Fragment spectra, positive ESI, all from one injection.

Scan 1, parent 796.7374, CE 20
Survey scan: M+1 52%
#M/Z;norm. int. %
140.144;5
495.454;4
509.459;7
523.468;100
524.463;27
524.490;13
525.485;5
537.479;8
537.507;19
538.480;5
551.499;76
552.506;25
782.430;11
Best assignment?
The ion is C49H98NO6+. Likely class: Glycerolipids. tR 517 s.
Fragment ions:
  509.459 = C32H61O4+
  523.468 = C33H63O4+
  524.463 = C32H62NO4+
  525.485 = C33H65O4+
  538.480 = C33H64NO4+
  551.499 = C35H67O4+

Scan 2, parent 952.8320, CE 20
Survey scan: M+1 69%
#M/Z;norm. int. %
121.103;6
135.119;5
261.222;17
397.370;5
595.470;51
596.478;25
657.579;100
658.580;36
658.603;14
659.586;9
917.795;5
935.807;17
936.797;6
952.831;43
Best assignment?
The ion is C61H110NO6+. Likely class: Glycerolipids. tR 559 s.
Fragment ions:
  121.103 = C9H13+
  261.222 = C18H29O+
  595.470 = C39H63O4+
  657.579 = C43H77O4+
  917.795 = C61H105O5+
  935.807 = C61H107O6+
  936.797 = C60H106NO6+
  952.831 = precursor

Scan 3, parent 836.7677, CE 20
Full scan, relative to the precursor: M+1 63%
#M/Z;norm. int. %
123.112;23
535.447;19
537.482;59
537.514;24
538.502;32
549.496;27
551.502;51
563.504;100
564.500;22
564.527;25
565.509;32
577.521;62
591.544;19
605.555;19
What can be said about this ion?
The ion is C52H102NO6+. Likely class: Glycerolipids. tR 536 s.
Fragment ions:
  551.502 = C35H67O4+
  563.504 = C36H67O4+
  564.500 = C35H66NO4+
  577.521 = C37H69O4+
  605.555 = C39H73O4+

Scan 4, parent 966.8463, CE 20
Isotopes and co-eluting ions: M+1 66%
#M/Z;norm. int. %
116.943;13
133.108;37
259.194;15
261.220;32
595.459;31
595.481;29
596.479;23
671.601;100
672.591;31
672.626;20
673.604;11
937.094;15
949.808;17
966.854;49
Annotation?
The ion is C62H112NO6+. Likely class: Glycerolipids. tR 574 s.
Fragment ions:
  261.220 = C18H29O+
  671.601 = C44H79O4+
  672.591 = C43H78NO4+
  672.626 = C44H82NO3+
  966.854 = precursor

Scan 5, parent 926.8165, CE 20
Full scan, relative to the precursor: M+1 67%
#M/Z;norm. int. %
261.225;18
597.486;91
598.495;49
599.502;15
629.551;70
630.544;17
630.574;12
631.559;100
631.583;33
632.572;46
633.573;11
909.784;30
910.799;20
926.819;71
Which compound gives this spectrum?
The ion is C59H108NO6+. Likely class: Glycerolipids. tR 548 s.
Fragment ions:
  597.486 = C39H65O4+
  599.502 = C39H67O4+
  629.551 = C41H73O4+
  630.544 = C40H72NO4+
  631.583 = C38H79O6+
  909.784 = C59H105O6+
  926.819 = precursor

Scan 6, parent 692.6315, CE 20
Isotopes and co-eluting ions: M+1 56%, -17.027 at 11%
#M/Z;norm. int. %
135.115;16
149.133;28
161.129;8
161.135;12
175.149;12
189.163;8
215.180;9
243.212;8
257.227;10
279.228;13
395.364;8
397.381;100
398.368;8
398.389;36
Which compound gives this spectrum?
Likely formula C47H78O2 ([M+NH4]+, ion C47H82NO2+). Likely class: Steroids and steroid derivatives. tR 553 s.
Fragment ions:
  149.133 = C11H17+
  175.149 = C13H19+
  189.163 = C14H21+
  215.180 = C16H23+
  243.212 = C18H27+
  257.227 = C19H29+
  395.364 = C29H47+
  397.381 = C29H49+
Possible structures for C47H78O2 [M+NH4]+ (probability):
  0.46 CCCCCC=CCC=CCC=CCCCCC(=O)OC1CCC2(C)C(=CCC3C2CCC2(C)C(C(C)CCC(CC)C(C)C)CCC32)C1
  0.54 something else

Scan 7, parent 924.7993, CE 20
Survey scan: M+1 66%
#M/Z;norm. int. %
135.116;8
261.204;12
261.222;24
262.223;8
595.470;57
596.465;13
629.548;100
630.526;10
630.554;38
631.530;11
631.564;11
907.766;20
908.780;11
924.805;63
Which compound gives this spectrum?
[M+NH4]+ of TG 56:6, C59H102O6 (rule-based lipid annotation). tR 529 s.
Fragment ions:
  135.116 = C10H15+
  261.204 = C14H29O4+
  261.222 = C18H29O+
  595.470 = C39H63O4+
  596.465 = C38H62NO4+
  629.548 = C41H73O4+
  631.530 = C40H71O5+
  631.564 = C41H75O4+
  924.805 = precursor

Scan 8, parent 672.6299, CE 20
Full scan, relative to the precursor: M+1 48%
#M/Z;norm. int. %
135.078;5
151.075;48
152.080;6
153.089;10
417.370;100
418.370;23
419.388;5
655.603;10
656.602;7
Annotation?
The ion is C44H82NO3+. tR 517 s.
Fragment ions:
  151.075 = C9H11O2+
  417.370 = C28H49O2+
  418.370 = C27H48NO2+
  419.388 = C28H51O2+
  655.603 = C44H79O3+
  656.602 = C43H78NO3+

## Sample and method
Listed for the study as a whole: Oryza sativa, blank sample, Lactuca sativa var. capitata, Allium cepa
Acquired on: Waters Xevo G2 Q-Tof
Sample metadata: tissue: fruit storage parenchyma(fruit flesh); organism: Cucurbita pepo var. melopepo
Dataset: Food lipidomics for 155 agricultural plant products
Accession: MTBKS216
